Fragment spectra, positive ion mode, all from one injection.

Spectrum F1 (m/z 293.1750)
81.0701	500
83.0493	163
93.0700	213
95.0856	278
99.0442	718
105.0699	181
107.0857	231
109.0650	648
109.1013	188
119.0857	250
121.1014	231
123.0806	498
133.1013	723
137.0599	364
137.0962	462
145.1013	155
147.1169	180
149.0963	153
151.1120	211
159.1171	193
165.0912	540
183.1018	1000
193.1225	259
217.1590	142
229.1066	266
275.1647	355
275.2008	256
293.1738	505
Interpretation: Ion formula C17H25O4+; adduct and structure open. Confidence 0.98. tR 8.8 min.
Fragment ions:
81.0701 C6H9+
83.0493 C5H7O+
93.0700 C7H9+
95.0856 C7H11+ loss of C10H14O4
99.0442 C5H7O2+ loss of C12H18O2
105.0699 C8H9+ loss of C9H16O4
107.0857 C8H11+ loss of C9H14O4
109.0650 C7H9O+ loss of C10H16O3
109.1013 C8H13+ loss of C9H12O4
119.0857 C9H11+ loss of C8H14O4
133.1013 C10H13+ loss of C7H12O4
137.0599 C8H9O2+ loss of C9H16O2
137.0962 C9H13O+ loss of C8H12O3
145.1013 C11H13+ loss of C6H12O4
147.1169 C11H15+ loss of C6H10O4
149.0963 C10H13O+ loss of C7H12O3
151.1120 C10H15O+ loss of C7H10O3
159.1171 C12H15+ loss of C5H10O4
165.0912 C10H13O2+ loss of C7H12O2
183.1018 C10H15O3+ loss of C7H10O
193.1225 C12H17O2+ loss of C5H8O2
217.1590 C15H21O+ loss of C2H4O3
275.1647 C17H23O3+ loss of H2O
293.1738 C17H25O4+ precursor

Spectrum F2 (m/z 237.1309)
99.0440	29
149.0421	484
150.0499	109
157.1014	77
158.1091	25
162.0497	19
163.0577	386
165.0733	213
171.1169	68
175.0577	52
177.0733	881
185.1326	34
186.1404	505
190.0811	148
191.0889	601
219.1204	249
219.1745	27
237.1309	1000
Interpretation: Ion formula C14H21OS+; adduct and structure open. Confidence 0.99. tR 9.0 min.
Fragment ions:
149.0421 C9H9S+ loss of C5H12O
150.0499 C9H10S+•
157.1014 C12H13+ loss of C2H8OS
163.0577 C10H11S+ loss of C4H10O
165.0733 C10H13S+ loss of C4H8O
171.1169 C13H15+ loss of CH6OS
175.0577 C11H11S+ loss of C3H10O
177.0733 C11H13S+ loss of C3H8O
186.1404 C14H18+•
190.0811 C12H14S+•
191.0889 C12H15S+ loss of C2H6O
219.1204 C14H19S+ loss of H2O
237.1309 C14H21OS+ precursor

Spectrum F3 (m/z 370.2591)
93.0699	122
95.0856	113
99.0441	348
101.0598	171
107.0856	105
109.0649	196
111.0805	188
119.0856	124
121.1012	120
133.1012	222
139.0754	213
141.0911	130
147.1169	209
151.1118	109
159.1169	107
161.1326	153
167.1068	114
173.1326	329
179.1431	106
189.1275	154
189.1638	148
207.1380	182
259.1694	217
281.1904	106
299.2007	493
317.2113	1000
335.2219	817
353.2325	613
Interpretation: Likely formula C20H32O5 ([M+NH4]+, ion C20H36NO5+). Confidence 0.96. tR 9.0 min.
Fragment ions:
93.0699 C7H9+
95.0856 C7H11+
99.0441 C5H7O2+
101.0598 C5H9O2+
107.0856 C8H11+
109.0649 C7H9O+
111.0805 C7H11O+
119.0856 C9H11+
133.1012 C10H13+
139.0754 C8H11O2+
141.0911 C8H13O2+
147.1169 C11H15+
151.1118 C10H15O+
159.1169 C12H15+
161.1326 C12H17+
167.1068 C10H15O2+
173.1326 C13H17+ loss of C7H19NO5
179.1431 C12H19O+ loss of C8H17NO4
189.1275 C13H17O+ loss of C7H19NO4
189.1638 C14H21+ loss of C6H15NO5
207.1380 C13H19O2+ loss of C7H17NO3
259.1694 C17H23O2+ loss of C3H13NO3
281.1904 C20H25O+ loss of H11NO4
299.2007 C20H27O2+ loss of H9NO3
317.2113 C20H29O3+ loss of 2 H2O + NH3
335.2219 C20H31O4+ loss of H2O + NH3
353.2325 C20H33O5+ loss of NH3

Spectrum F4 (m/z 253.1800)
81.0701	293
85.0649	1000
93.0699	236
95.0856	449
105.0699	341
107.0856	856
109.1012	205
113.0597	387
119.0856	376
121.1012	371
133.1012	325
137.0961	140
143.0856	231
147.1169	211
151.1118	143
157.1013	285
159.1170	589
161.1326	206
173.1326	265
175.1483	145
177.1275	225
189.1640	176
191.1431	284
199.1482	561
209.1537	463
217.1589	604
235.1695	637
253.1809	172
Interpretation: Likely formula C15H24O3 ([M+H]+, ion C15H25O3+). Confidence 0.83. tR 8.7 min.
Fragment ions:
81.0701 C6H9+ loss of C9H16O3
85.0649 C5H9O+ loss of C10H16O2
93.0699 C7H9+ loss of C8H16O3
95.0856 C7H11+ loss of C8H14O3
105.0699 C8H9+ loss of C7H16O3
107.0856 C8H11+ loss of C7H14O3
109.1012 C8H13+ loss of C7H12O3
113.0597 C6H9O2+ loss of C9H16O
119.0856 C9H11+ loss of C6H14O3
133.1012 C10H13+ loss of C5H12O3
137.0961 C9H13O+ loss of C6H12O2
147.1169 C11H15+ loss of C4H10O3
151.1118 C10H15O+ loss of C5H10O2
157.1013 C12H13+ loss of C3H12O3
159.1170 C12H15+ loss of C3H10O3
161.1326 C12H17+ loss of C3H8O3
173.1326 C13H17+ loss of C2H8O3
175.1483 C13H19+ loss of C2H6O3
177.1275 C12H17O+ loss of C3H8O2
189.1640 C14H21+ loss of CH2O2 + H2O
191.1431 C13H19O+ loss of C2H6O2
199.1482 C15H19+ loss of 3 H2O
209.1537 C13H21O2+ loss of C2H4O
217.1589 C15H21O+ loss of 2 H2O
235.1695 C15H23O2+ loss of H2O
253.1809 C15H25O3+ precursor

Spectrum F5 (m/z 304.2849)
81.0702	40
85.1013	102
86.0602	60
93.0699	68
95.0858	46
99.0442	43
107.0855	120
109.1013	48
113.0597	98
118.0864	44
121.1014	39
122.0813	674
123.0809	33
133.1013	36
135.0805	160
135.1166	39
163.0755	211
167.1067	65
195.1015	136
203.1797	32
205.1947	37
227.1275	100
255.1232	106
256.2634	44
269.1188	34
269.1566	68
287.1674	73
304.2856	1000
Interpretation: Ion formula C17H38NO3+; adduct and structure open. Confidence 0.94. tR 8.9 min.
Candidates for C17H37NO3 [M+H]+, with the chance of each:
N,N-bis(2-hydroxyethyl)tridecan-1-amine oxide, CCCCCCCCCCCCC[N+]([O-])(CCO)CCO 25%
other 75%
Fragment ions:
81.0702 C6H9+
85.1013 C6H13+
86.0602 C4H8NO+
93.0699 C7H9+
95.0858 C7H11+
99.0442 C5H7O2+
107.0855 C8H11+ loss of C9H27NO3
109.1013 C8H13+ loss of C9H25NO3
113.0597 C6H9O2+ loss of C11H29NO
118.0864 C5H12NO2+ loss of C12H26O
122.0813 C4H12NO3+ loss of C13H26
133.1013 C10H13+ loss of C7H25NO3
135.1166 C10H15+ loss of C7H23NO3
205.1947 C15H25+ loss of C2H13NO3
256.2634 C16H34NO+ loss of CH4O2
304.2856 C17H38NO3+ precursor

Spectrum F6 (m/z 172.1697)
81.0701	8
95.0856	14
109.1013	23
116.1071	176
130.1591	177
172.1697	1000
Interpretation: Likely formula C10H21NO ([M+H]+, ion C10H22NO+). Confidence 0.98. tR 8.8 min.
Candidates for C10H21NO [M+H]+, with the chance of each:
N,N-Dibutylacetamide, CCCCN(CCCC)C(C)=O 17%
other 83%
Fragment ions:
81.0701 C6H9+ loss of C4H13NO
95.0856 C7H11+ loss of C3H11NO
109.1013 C8H13+ loss of C2H9NO
116.1071 C6H14NO+ loss of C4H8
130.1591 C8H20N+ loss of C2H2O
172.1697 C10H22NO+ precursor

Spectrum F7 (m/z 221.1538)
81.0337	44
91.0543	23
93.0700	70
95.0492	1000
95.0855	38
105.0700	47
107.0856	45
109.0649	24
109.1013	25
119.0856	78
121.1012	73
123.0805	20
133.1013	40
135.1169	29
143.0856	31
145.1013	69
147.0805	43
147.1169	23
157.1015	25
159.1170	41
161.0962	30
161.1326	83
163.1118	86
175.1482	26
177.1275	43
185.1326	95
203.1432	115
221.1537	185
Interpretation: Ion formula C14H21O2+; adduct and structure open. Confidence 1.00. tR 9.0 min.
Fragment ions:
81.0337 C5H5O+ loss of C9H16O
93.0700 C7H9+ loss of C7H12O2
95.0492 C6H7O+ loss of C8H14O
105.0700 C8H9+ loss of C6H12O2
107.0856 C8H11+ loss of C6H10O2
119.0856 C9H11+ loss of C5H10O2
145.1013 C11H13+ loss of C3H8O2
147.0805 C10H11O+ loss of C4H10O
159.1170 C12H15+ loss of C2H6O2
161.1326 C12H17+ loss of C2H4O2
163.1118 C11H15O+ loss of C3H6O
177.1275 C12H17O+ loss of C2H4O
185.1326 C14H17+ loss of 2 H2O
203.1432 C14H19O+ loss of H2O
221.1537 C14H21O2+ precursor

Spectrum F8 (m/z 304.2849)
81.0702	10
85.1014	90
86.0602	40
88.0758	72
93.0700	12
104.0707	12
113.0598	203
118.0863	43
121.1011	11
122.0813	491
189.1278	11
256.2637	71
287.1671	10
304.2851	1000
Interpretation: Ion formula C17H38NO3+; adduct and structure open. Confidence 0.96. tR 8.8 min.
Fragment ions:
85.1014 C6H13+
86.0602 C4H8NO+
88.0758 C4H10NO+
113.0598 C6H9O2+ loss of C11H29NO
118.0863 C5H12NO2+ loss of C12H26O
122.0813 C4H12NO3+ loss of C13H26
256.2637 C16H34NO+ loss of CH4O2
304.2851 C17H38NO3+ precursor

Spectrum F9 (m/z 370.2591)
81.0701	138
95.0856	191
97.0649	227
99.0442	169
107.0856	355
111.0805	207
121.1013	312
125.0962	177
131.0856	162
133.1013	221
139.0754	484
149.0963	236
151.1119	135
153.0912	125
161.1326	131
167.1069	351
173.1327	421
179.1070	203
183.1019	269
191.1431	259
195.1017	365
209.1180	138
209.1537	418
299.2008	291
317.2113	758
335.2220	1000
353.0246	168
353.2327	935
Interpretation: Likely formula C20H32O5 ([M+NH4]+, ion C20H36NO5+). Confidence 0.99. tR 8.8 min.
Fragment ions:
81.0701 C6H9+
95.0856 C7H11+
97.0649 C6H9O+
99.0442 C5H7O2+
107.0856 C8H11+
111.0805 C7H11O+
125.0962 C8H13O+
131.0856 C10H11+
133.1013 C10H13+
139.0754 C8H11O2+
149.0963 C10H13O+
151.1119 C10H15O+
153.0912 C9H13O2+
161.1326 C12H17+
167.1069 C10H15O2+
173.1327 C13H17+ loss of C7H19NO5
179.1070 C11H15O2+ loss of C9H21NO3
183.1019 C10H15O3+ loss of C10H21NO2
191.1431 C13H19O+ loss of C7H17NO4
195.1017 C11H15O3+ loss of C9H21NO2
209.1180 C12H17O3+ loss of C8H19NO2
209.1537 C13H21O2+ loss of C7H15NO3
299.2008 C20H27O2+ loss of H9NO3
317.2113 C20H29O3+ loss of 2 H2O + NH3
335.2220 C20H31O4+ loss of H2O + NH3
353.2327 C20H33O5+ loss of NH3

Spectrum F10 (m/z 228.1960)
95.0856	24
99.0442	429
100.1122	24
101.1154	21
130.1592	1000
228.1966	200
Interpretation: Likely formula C13H25NO2 ([M+H]+, ion C13H26NO2+). Confidence 0.90. tR 9.0 min.
Candidates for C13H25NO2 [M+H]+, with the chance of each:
N-octyl-4-oxopentanamide, CCCCCCCCNC(=O)CCC(C)=O 35%
other 65%
Fragment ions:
99.0442 C5H7O2+ loss of C8H19N
130.1592 C8H20N+ loss of C5H6O2
228.1966 C13H26NO2+ precursor

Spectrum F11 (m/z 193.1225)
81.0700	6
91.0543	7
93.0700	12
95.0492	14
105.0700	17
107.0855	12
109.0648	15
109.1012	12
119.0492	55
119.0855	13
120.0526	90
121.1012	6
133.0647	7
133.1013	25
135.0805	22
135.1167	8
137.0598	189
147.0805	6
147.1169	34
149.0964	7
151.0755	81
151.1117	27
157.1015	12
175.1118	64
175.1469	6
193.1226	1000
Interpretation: Ion formula C12H17O2+; adduct and structure open. Confidence 1.00. tR 8.9 min.
Fragment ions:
93.0700 C7H9+ loss of C5H8O2
95.0492 C6H7O+ loss of C6H10O
105.0700 C8H9+ loss of C4H8O2
107.0855 C8H11+ loss of C4H6O2
109.0648 C7H9O+ loss of C5H8O
109.1012 C8H13+ loss of C4H4O2
119.0492 C8H7O+ loss of C4H10O
119.0855 C9H11+ loss of C3H6O2
133.1013 C10H13+ loss of C2H4O2
135.0805 C9H11O+ loss of C3H6O
135.1167 C10H15+ loss of C2H2O2
137.0598 C8H9O2+ loss of C4H8
147.1169 C11H15+ loss of CH2O2
151.0755 C9H11O2+ loss of C3H6
151.1117 C10H15O+ loss of C2H2O
157.1015 C12H13+ loss of 2 H2O
175.1118 C12H15O+ loss of H2O
193.1226 C12H17O2+ precursor

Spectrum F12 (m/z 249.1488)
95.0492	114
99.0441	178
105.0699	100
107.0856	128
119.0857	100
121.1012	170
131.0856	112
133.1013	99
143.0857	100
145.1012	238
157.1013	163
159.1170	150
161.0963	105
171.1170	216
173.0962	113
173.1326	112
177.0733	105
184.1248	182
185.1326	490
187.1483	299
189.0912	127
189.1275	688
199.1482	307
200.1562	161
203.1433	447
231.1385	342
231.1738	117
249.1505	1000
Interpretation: Level 3: C15H20O3 | [M+H]+ | parthenolide or isomer | C=C1C(=O)OC2C1CCC(C)=CCCC1(C)OC21 Ambiguous: Damsin (C=C1C(=O)OC2C1CCC(C)C1CCC(=O)C12C) fits too. tR 8.9 min.
Fragment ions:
105.0699 C8H9+ loss of C7H12O3
107.0856 C8H11+ loss of C7H10O3
119.0857 C9H11+ loss of C6H10O3
131.0856 C10H11+ loss of C5H10O3
133.1013 C10H13+ loss of C5H8O3
143.0857 C11H11+ loss of C4H10O3
145.1012 C11H13+ loss of C4H8O3
157.1013 C12H13+ loss of C3H8O3
159.1170 C12H15+ loss of C3H6O3
161.0963 C11H13O+ loss of C4H8O2
171.1170 C13H15+ loss of C2H6O3
173.0962 C12H13O+ loss of C3H8O2
185.1326 C14H17+ loss of CH2O2 + H2O
187.1483 C14H19+ loss of CH2O3
189.0912 C12H13O2+ loss of C3H8O
189.1275 C13H17O+ loss of C2H4O2
203.1433 C14H19O+ loss of CH2O2
231.1385 C15H19O2+ loss of H2O
249.1505 C15H21O3+ precursor

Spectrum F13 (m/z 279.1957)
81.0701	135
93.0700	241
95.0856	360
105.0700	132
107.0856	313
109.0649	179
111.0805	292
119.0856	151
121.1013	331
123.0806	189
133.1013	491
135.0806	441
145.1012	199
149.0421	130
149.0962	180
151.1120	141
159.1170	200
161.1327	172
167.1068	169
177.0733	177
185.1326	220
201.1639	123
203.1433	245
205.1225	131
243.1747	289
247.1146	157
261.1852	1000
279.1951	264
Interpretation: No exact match. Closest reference: Rupestonic acid, C=C(C(=O)O)C1CCC(C)C2CC(=O)C(C)=C2C1 ([M+H]+ 249.1485), shifted by +30.0470 (+C2H6). Formula C17H26O3, [M+H]+. The scaffold is a hypothesis. tR 8.8 min.
Fragment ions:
81.0701 C6H9+ loss of C11H18O3
93.0700 C7H9+ loss of C10H18O3
95.0856 C7H11+ loss of C10H16O3
105.0700 C8H9+ loss of C9H18O3
107.0856 C8H11+ loss of C9H16O3
109.0649 C7H9O+ loss of C10H18O2
111.0805 C7H11O+ loss of C10H16O2
119.0856 C9H11+ loss of C8H16O3
133.1013 C10H13+ loss of C7H14O3
135.0806 C9H11O+ loss of C8H16O2
145.1012 C11H13+ loss of C6H14O3
151.1120 C10H15O+ loss of C7H12O2
159.1170 C12H15+ loss of C5H12O3
161.1327 C12H17+ loss of C5H10O3
185.1326 C14H17+ loss of C3H10O3
201.1639 C15H21+ loss of C2H6O3
203.1433 C14H19O+ loss of C3H8O2
205.1225 C13H17O2+ loss of C4H10O
243.1747 C17H23O+ loss of 2 H2O
261.1852 C17H25O2+ loss of H2O
279.1951 C17H27O3+ precursor

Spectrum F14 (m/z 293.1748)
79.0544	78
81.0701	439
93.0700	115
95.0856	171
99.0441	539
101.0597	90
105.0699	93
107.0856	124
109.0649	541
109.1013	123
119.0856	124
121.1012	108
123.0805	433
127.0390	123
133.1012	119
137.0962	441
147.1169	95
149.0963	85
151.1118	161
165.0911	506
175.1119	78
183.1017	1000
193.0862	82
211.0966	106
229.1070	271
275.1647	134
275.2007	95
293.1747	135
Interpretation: Ion formula C17H25O4+; adduct and structure open. Confidence 0.98. tR 9.0 min.
Fragment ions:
79.0544 C6H7+
81.0701 C6H9+
93.0700 C7H9+
95.0856 C7H11+ loss of C10H14O4
99.0441 C5H7O2+ loss of C12H18O2
101.0597 C5H9O2+ loss of C12H16O2
105.0699 C8H9+ loss of C9H16O4
107.0856 C8H11+ loss of C9H14O4
109.0649 C7H9O+ loss of C10H16O3
109.1013 C8H13+ loss of C9H12O4
119.0856 C9H11+ loss of C8H14O4
127.0390 C6H7O3+ loss of C11H18O
133.1012 C10H13+ loss of C7H12O4
137.0962 C9H13O+ loss of C8H12O3
147.1169 C11H15+ loss of C6H10O4
149.0963 C10H13O+ loss of C7H12O3
151.1118 C10H15O+ loss of C7H10O3
165.0911 C10H13O2+ loss of C7H12O2
175.1119 C12H15O+ loss of C5H10O3
183.1017 C10H15O3+ loss of C7H10O
193.0862 C11H13O3+ loss of C6H12O
211.0966 C11H15O4+ loss of C6H10
275.1647 C17H23O3+ loss of H2O
293.1747 C17H25O4+ precursor

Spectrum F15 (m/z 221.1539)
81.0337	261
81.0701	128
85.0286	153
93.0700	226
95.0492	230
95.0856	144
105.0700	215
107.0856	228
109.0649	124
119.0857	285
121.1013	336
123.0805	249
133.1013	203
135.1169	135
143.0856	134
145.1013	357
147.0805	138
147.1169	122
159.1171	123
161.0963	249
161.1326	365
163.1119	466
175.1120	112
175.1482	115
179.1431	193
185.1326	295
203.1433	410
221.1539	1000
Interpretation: Ion formula C14H21O2+; adduct and structure open. Confidence 1.00. tR 8.9 min.
Fragment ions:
81.0337 C5H5O+ loss of C9H16O
81.0701 C6H9+ loss of C8H12O2
85.0286 C4H5O2+ loss of C10H16
93.0700 C7H9+ loss of C7H12O2
95.0492 C6H7O+ loss of C8H14O
95.0856 C7H11+ loss of C7H10O2
105.0700 C8H9+ loss of C6H12O2
107.0856 C8H11+ loss of C6H10O2
109.0649 C7H9O+ loss of C7H12O
119.0857 C9H11+ loss of C5H10O2
133.1013 C10H13+ loss of C4H8O2
135.1169 C10H15+ loss of C4H6O2
143.0856 C11H11+ loss of C3H10O2
145.1013 C11H13+ loss of C3H8O2
147.0805 C10H11O+ loss of C4H10O
147.1169 C11H15+ loss of C3H6O2
159.1171 C12H15+ loss of C2H6O2
161.0963 C11H13O+ loss of C3H8O
161.1326 C12H17+ loss of C2H4O2
163.1119 C11H15O+ loss of C3H6O
175.1120 C12H15O+ loss of C2H6O
175.1482 C13H19+ loss of CH2O2
179.1431 C12H19O+ loss of C2H2O
185.1326 C14H17+ loss of 2 H2O
203.1433 C14H19O+ loss of H2O
221.1539 C14H21O2+ precursor

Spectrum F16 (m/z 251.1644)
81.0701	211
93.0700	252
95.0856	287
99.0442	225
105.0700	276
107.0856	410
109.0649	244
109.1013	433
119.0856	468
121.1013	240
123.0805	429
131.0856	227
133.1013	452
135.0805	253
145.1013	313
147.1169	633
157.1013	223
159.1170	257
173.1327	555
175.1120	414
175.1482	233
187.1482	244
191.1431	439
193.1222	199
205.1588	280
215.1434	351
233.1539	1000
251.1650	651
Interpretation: Ion formula C15H23O3+; adduct and structure open. Confidence 1.00. tR 8.7 min.
Fragment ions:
81.0701 C6H9+ loss of C9H14O3
93.0700 C7H9+ loss of C8H14O3
95.0856 C7H11+ loss of C8H12O3
99.0442 C5H7O2+ loss of C10H16O
105.0700 C8H9+ loss of C7H14O3
107.0856 C8H11+ loss of C7H12O3
109.0649 C7H9O+ loss of C8H14O2
109.1013 C8H13+ loss of C7H10O3
119.0856 C9H11+ loss of C6H12O3
131.0856 C10H11+ loss of C5H12O3
133.1013 C10H13+ loss of C5H10O3
135.0805 C9H11O+ loss of C6H12O2
145.1013 C11H13+ loss of C4H10O3
147.1169 C11H15+ loss of C4H8O3
157.1013 C12H13+ loss of C3H10O3
159.1170 C12H15+ loss of C3H8O3
173.1327 C13H17+ loss of C2H6O3
175.1120 C12H15O+ loss of C3H8O2
175.1482 C13H19+ loss of C2H4O3
187.1482 C14H19+ loss of CH2O2 + H2O
191.1431 C13H19O+ loss of C2H4O2
193.1222 C12H17O2+ loss of C3H6O
205.1588 C14H21O+ loss of CH2O2
215.1434 C15H19O+ loss of 2 H2O
233.1539 C15H21O2+ loss of H2O
251.1650 C15H23O3+ precursor

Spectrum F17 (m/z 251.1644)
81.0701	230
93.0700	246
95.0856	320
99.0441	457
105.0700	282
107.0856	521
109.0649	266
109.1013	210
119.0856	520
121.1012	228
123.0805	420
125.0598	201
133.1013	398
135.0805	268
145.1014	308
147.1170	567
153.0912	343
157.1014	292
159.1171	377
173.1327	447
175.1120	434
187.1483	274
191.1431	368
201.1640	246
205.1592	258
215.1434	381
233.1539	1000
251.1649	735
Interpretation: Ion formula C15H23O3+; adduct and structure open. Confidence 1.00. tR 8.8 min.
Fragment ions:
81.0701 C6H9+ loss of C9H14O3
93.0700 C7H9+ loss of C8H14O3
95.0856 C7H11+ loss of C8H12O3
99.0441 C5H7O2+ loss of C10H16O
105.0700 C8H9+ loss of C7H14O3
107.0856 C8H11+ loss of C7H12O3
109.0649 C7H9O+ loss of C8H14O2
109.1013 C8H13+ loss of C7H10O3
119.0856 C9H11+ loss of C6H12O3
125.0598 C7H9O2+ loss of C8H14O
133.1013 C10H13+ loss of C5H10O3
135.0805 C9H11O+ loss of C6H12O2
145.1014 C11H13+ loss of C4H10O3
147.1170 C11H15+ loss of C4H8O3
153.0912 C9H13O2+ loss of C6H10O
157.1014 C12H13+ loss of C3H10O3
159.1171 C12H15+ loss of C3H8O3
173.1327 C13H17+ loss of C2H6O3
175.1120 C12H15O+ loss of C3H8O2
187.1483 C14H19+ loss of CH2O2 + H2O
191.1431 C13H19O+ loss of C2H4O2
205.1592 C14H21O+ loss of CH2O2
215.1434 C15H19O+ loss of 2 H2O
233.1539 C15H21O2+ loss of H2O
251.1649 C15H23O3+ precursor

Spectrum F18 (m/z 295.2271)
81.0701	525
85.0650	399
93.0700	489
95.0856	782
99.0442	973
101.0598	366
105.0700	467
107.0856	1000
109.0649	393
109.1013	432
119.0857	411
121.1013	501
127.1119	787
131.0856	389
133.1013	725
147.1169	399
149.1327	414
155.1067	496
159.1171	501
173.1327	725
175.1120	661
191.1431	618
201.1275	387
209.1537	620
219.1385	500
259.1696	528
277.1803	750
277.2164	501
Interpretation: Ion formula C18H31O3+; adduct and structure open. Confidence 1.00. tR 8.7 min.
Fragment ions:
81.0701 C6H9+
85.0650 C5H9O+
93.0700 C7H9+
95.0856 C7H11+
99.0442 C5H7O2+ loss of C13H24O
101.0598 C5H9O2+ loss of C13H22O
105.0700 C8H9+ loss of C10H22O3
107.0856 C8H11+ loss of C10H20O3
109.0649 C7H9O+ loss of C11H22O2
109.1013 C8H13+ loss of C10H18O3
119.0857 C9H11+ loss of C9H20O3
127.1119 C8H15O+ loss of C10H16O2
131.0856 C10H11+ loss of C8H20O3
133.1013 C10H13+ loss of C8H18O3
147.1169 C11H15+ loss of C7H16O3
149.1327 C11H17+ loss of C7H14O3
155.1067 C9H15O2+ loss of C9H16O
159.1171 C12H15+ loss of C6H16O3
191.1431 C13H19O+ loss of C5H12O2
209.1537 C13H21O2+ loss of C5H10O
277.2164 C18H29O2+ loss of H2O

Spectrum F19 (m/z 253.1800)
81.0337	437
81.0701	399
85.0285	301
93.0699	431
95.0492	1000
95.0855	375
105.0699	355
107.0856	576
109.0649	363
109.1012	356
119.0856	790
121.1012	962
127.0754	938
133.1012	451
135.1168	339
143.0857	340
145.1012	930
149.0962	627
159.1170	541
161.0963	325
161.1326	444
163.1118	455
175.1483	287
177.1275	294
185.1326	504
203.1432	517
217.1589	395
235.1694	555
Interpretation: Likely formula C15H24O3 ([M+H]+, ion C15H25O3+). Confidence 0.86. tR 8.9 min.
Fragment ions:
81.0337 C5H5O+ loss of C10H20O2
81.0701 C6H9+ loss of C9H16O3
85.0285 C4H5O2+ loss of C11H20O
93.0699 C7H9+ loss of C8H16O3
95.0492 C6H7O+ loss of C9H18O2
95.0855 C7H11+ loss of C8H14O3
105.0699 C8H9+ loss of C7H16O3
107.0856 C8H11+ loss of C7H14O3
109.0649 C7H9O+ loss of C8H16O2
109.1012 C8H13+ loss of C7H12O3
119.0856 C9H11+ loss of C6H14O3
127.0754 C7H11O2+ loss of C8H14O
133.1012 C10H13+ loss of C5H12O3
135.1168 C10H15+ loss of C5H10O3
149.0962 C10H13O+ loss of C5H12O2
159.1170 C12H15+ loss of C3H10O3
161.1326 C12H17+ loss of C3H8O3
163.1118 C11H15O+ loss of C4H10O2
175.1483 C13H19+ loss of C2H6O3
177.1275 C12H17O+ loss of C3H8O2
185.1326 C14H17+ loss of CH8O3
203.1432 C14H19O+ loss of CH6O2
217.1589 C15H21O+ loss of 2 H2O
235.1694 C15H23O2+ loss of H2O

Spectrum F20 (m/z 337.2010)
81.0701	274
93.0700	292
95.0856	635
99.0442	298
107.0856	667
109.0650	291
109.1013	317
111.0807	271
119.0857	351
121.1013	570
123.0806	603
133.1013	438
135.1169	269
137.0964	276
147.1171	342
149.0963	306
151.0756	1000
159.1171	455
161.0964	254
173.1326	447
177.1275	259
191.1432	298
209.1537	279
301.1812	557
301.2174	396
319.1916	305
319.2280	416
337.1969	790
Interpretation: No confident match or formula. tR 8.8 min.

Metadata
Source given for the study: environmental samples
Instrument: Q Exactive
Study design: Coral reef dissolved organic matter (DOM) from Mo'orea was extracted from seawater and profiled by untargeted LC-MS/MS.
Method: Q Exactive LC-MS/MS, PPL extract
Setting: coral reef, Mo'orea
Material: seawater DOM (PPL extract)
Data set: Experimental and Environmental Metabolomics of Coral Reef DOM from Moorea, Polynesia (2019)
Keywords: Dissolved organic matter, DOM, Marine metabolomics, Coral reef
